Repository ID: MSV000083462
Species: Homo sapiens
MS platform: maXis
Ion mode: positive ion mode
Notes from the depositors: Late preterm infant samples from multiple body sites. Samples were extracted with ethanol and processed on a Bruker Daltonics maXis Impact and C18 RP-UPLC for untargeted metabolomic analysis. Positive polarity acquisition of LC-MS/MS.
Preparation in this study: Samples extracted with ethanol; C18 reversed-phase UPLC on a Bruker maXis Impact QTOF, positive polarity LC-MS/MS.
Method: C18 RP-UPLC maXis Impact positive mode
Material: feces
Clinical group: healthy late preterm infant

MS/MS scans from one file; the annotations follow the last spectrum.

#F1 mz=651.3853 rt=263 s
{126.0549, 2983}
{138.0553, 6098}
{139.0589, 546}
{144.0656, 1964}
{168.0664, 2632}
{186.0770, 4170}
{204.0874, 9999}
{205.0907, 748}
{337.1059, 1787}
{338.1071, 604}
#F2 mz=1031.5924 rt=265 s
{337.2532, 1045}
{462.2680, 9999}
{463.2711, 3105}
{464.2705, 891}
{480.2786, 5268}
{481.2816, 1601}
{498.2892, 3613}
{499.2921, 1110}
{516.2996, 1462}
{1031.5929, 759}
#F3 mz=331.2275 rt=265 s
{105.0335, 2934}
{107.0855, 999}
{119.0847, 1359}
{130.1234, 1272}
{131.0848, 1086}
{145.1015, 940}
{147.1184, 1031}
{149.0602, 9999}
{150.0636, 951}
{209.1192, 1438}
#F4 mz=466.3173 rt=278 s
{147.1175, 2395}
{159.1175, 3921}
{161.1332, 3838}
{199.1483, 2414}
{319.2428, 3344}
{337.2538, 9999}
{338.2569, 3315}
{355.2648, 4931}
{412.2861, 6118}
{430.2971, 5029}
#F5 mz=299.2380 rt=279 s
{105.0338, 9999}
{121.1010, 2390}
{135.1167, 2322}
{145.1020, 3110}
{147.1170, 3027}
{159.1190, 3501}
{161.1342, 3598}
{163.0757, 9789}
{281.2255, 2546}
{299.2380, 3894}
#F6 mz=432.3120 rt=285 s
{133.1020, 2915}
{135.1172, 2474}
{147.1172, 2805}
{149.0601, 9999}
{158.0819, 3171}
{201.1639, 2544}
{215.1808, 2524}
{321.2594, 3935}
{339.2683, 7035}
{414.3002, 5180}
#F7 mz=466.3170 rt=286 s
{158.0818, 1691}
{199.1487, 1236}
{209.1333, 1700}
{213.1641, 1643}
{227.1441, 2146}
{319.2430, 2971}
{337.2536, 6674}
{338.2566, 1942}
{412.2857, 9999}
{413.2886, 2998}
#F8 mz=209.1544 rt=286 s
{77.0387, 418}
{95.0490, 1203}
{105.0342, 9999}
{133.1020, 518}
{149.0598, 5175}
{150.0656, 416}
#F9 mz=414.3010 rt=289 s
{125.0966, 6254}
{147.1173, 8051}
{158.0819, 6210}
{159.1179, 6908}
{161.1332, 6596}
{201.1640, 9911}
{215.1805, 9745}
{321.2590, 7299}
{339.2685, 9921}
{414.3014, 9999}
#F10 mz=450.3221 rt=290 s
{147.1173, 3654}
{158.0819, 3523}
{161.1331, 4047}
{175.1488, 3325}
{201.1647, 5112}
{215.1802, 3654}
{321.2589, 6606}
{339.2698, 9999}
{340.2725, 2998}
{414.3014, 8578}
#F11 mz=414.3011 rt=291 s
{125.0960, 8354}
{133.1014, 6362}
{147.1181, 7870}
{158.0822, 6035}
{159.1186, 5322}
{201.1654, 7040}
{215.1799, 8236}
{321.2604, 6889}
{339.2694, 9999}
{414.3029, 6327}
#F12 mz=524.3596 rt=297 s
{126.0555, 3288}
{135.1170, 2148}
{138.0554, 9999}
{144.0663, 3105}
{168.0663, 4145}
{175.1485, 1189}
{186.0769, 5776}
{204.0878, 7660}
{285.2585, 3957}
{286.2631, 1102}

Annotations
F1 (651.3853): Ion formula C34H55N2O10+; adduct and structure open.
Peak assignments: m/z 204.0874 C8H14NO5+ | m/z 186.0770 C8H12NO4+ | m/z 168.0664 C8H10NO3+ | m/z 144.0656 C6H10NO3+ | m/z 138.0553 C7H8NO2+ | m/z 126.0549 C6H8NO2+
F2 (1031.5924): Ion formula C52H91N2O14S2+; adduct and structure open. Likely class: Steroids and steroid derivatives.
F3 (331.2275): Ion formula C21H31O3+; adduct and structure open.
Peak assignments: m/z 149.0602 C9H9O2+ | m/z 145.1015 C11H13+ | m/z 107.0855 C8H11+ | m/z 105.0335 C7H5O+
F4 (466.3173): glycohyocholic acid, C26H43NO6, [M+H]+, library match (level 2). SMILES CC(CCC(=O)NCC(=O)O)C1CCC2C3C(O)C(O)C4CC(O)CCC4(C)C3CCC12C. Compound class: Lipids and lipid-like molecules > Steroids and steroid derivatives.
Peak assignments: m/z 430.2971 C26H40NO4+ | m/z 412.2861 C26H38NO3+ | m/z 355.2648 C24H35O2+ | m/z 337.2538 C24H33O+ | m/z 319.2428 C24H31+ | m/z 199.1483 C15H19+ | m/z 161.1332 C12H17+ | m/z 159.1175 C12H15+ | m/z 147.1175 C11H15+
F5 (299.2380): Ion formula C21H31O+; adduct and structure open. Likely class: Steroids and steroid derivatives.
Peak assignments: m/z 299.2380 precursor | m/z 281.2255 C21H29+ | m/z 147.1170 C11H15+ | m/z 145.1020 C11H13+ | m/z 135.1167 C10H15+ | m/z 121.1010 C9H13+ | m/z 105.0338 C7H5O+
Chance of each structure: 5beta-pregnan-3,20-dione, CC(=O)C1CCC2C3CCC4CC(=O)CCC4(C)C3CCC12C as [M+H-H2O]+: 39% | CC(=O)C1(O)CCC2C3CCC4CC(O)CCC4(C)C3CCC21C as [M+H-2H2O]+: 5% | CC(=O)C1(O)CCC2C3CCC4CC=CCC4(C)C3CCC21C as [M+H-H2O]+ (in silico): 4% | something else: 52%
F6 (432.3120): Ion formula C26H42NO4+; adduct and structure open.
Peak assignments: m/z 414.3002 C26H40NO3+ | m/z 339.2683 C24H35O+ | m/z 321.2594 C24H33+ | m/z 215.1808 C16H23+ | m/z 201.1639 C15H21+ | m/z 158.0819 C7H12NO3+ | m/z 149.0601 C9H9O2+ | m/z 147.1172 C11H15+ | m/z 135.1172 C10H15+ | m/z 133.1020 C10H13+
F7 (466.3170): Formula C26H43NO6, ion [M+H]+. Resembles glycocholic acid (CC12CCC(O)CC1CC(O)C1C2CC(O)C2(C)C(C(C)CCC(=O)NCC(=O)O)CCC12) but not peak for peak; possibly an isomer. Ambiguous: glycohyocholic acid (CC(CCC(=O)NCC(=O)O)C1CCC2C3C(O)C(O)C4CC(O)CCC4(C)C3CCC12C) fits too.
Peak assignments: m/z 412.2857 C26H38NO3+ | m/z 337.2536 C24H33O+ | m/z 319.2430 C24H31+ | m/z 227.1441 C16H19O+ | m/z 213.1641 C16H21+ | m/z 209.1333 C16H17+ | m/z 199.1487 C15H19+ | m/z 158.0818 C7H12NO3+
F8 (209.1544): Ion formula C13H21O2+; adduct and structure open.
Peak assignments: m/z 133.1020 C10H13+ | m/z 105.0342 C7H5O+ | m/z 95.0490 C6H7O+ | m/z 77.0387 C6H5+
F9 (414.3010): Ion formula C26H40NO3+; adduct and structure open. Likely class: Steroids and steroid derivatives. May be an in-source fragment.
Peak assignments: m/z 414.3014 precursor | m/z 339.2685 C24H35O+ | m/z 321.2590 C24H33+ | m/z 215.1805 C16H23+ | m/z 201.1640 C15H21+ | m/z 161.1332 C12H17+ | m/z 159.1179 C12H15+ | m/z 158.0819 C7H12NO3+ | m/z 147.1173 C11H15+ | m/z 125.0966 C8H13O+
F10 (450.3221): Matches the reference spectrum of Glycoursodeoxycholic acid. Formula C26H43NO5, ion [M+H]+, structure O=C(CCC(C)C1CCC2C3C(O)CC4CC(O)CCC4(C)C3CCC12C)NCC(=O)O. Could also be glycodeoxycholic acid (CC(CCC(=O)NCC(=O)O)C1CCC2C3CCC4CC(O)CCC4(C)C3CC(O)C12C).
Peak assignments: m/z 414.3014 C26H40NO3+ | m/z 339.2698 C24H35O+ | m/z 321.2589 C24H33+ | m/z 215.1802 C16H23+ | m/z 201.1647 C15H21+ | m/z 175.1488 C13H19+ | m/z 161.1331 C12H17+ | m/z 158.0819 C7H12NO3+ | m/z 147.1173 C11H15+
F11 (414.3011): Ion formula C26H40NO3+; adduct and structure open. Likely class: Steroids and steroid derivatives. May be an in-source fragment.
Peak assignments: m/z 414.3029 precursor | m/z 339.2694 C24H35O+ | m/z 321.2604 C24H33+ | m/z 215.1799 C16H23+ | m/z 201.1654 C15H21+ | m/z 158.0822 C7H12NO3+ | m/z 147.1181 C11H15+ | m/z 133.1014 C10H13+ | m/z 125.0960 C8H13O+
F12 (524.3596): C29H50NO7+; most likely C29H49NO7 as [M+H]+. No structure assigned.
Peak assignments: m/z 285.2585 C21H33+ | m/z 204.0878 C8H14NO5+ | m/z 186.0769 C8H12NO4+ | m/z 175.1485 C13H19+ | m/z 168.0663 C8H10NO3+ | m/z 144.0663 C6H10NO3+ | m/z 138.0554 C7H8NO2+ | m/z 135.1170 C10H15+ | m/z 126.0555 C6H8NO2+
Chance of each structure for C29H49NO7 [M+H]+: CC(=O)NC1C(OC(C)C2CCC3C4CCC5CC(O)CCC5(C)C4CCC23C)OC(CO)C(O)C1O (in silico): 8% | CC(=O)NC1C(OC2CCC3(C)C(CCC4C3CCC3(C)C(C(C)O)CCC43)C2)OC(CO)C(O)C1O (in silico): 8% | something else: 84%
